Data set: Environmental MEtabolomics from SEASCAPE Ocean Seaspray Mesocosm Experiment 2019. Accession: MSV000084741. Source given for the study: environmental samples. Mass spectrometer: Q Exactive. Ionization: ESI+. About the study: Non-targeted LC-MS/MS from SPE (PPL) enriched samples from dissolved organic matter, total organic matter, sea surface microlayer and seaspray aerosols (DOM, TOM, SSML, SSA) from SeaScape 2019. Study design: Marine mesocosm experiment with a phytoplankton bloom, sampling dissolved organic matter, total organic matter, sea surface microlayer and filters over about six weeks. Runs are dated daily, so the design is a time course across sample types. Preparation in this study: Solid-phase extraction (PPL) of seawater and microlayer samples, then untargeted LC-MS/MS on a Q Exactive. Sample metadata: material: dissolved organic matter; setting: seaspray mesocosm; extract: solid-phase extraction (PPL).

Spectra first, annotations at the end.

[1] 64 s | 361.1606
++++ (70-100%) at m/z 361.161 [C15H25N2O8+ (precursor)].
+++ (30-70%) at m/z 269.113 [C12H17N2O5+ loss of C3H8O3].
++ (10-30%) at m/z 296.100 [C13H16N2O6+•] / 328.127 [C14H20N2O7+•] / 346.137 [C14H22N2O8+•].
+ (0-10%) at m/z 184.084 / 213.087 [C9H13N2O4+] / 244.105 [C10H16N2O5+•] / 245.090 / 268.105 [C12H16N2O5+•] / 286.116 / 287.123 [C12H19N2O6+ loss of C3H6O2] / 293.113 [C14H17N2O5+ loss of CH8O3] / 297.108 [C13H17N2O6+ loss of C2H8O2] / 315.118 [C13H19N2O7+ loss of C2H6O] / 316.126 / 317.134 [C13H21N2O7+ loss of C2H4O] / 331.150 [C14H23N2O7+ loss of CH2O].
[2] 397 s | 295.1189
++++ (70-100%) at m/z 109.065 [C7H9O+].
+++ (30-70%) at m/z 91.054 [C7H7+] / 106.065 [C7H8N+] / 119.060 [C7H7N2+] / 295.118 [C16H15N4O2+ (precursor)].
++ (10-30%) at m/z 65.038 [C5H5+] / 67.054 [C5H7+] / 95.049 [C6H7O+].
+ (0-10%) at m/z 55.018 / 79.054 / 92.057 / 110.068.
[3] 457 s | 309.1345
++++ (70-100%) at m/z 109.065 [C7H9O+].
+++ (30-70%) at m/z 91.054 [C7H7+] / 119.060 [C7H7N2+] / 309.134 [C17H17N4O2+ (precursor)].
++ (10-30%) at m/z 65.038 [C5H5+] / 67.054 [C5H7+] / 95.049 [C6H7O+].
+ (0-10%) at m/z 55.018 / 92.057 / 110.068.

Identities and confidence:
1 (361.1606): Ion C15H25N2O8+, likely [M+H]+ of C15H24N2O8; structure open. Class: Carboxylic acids and derivatives.
2 (295.1189): Ion C16H15N4O2+, likely [M+H]+ of C16H14N4O2; structure open. Confidence 0.80.
3 (309.1345): Ion C17H17N4O2+, likely [M+H]+ of C17H16N4O2; structure open.
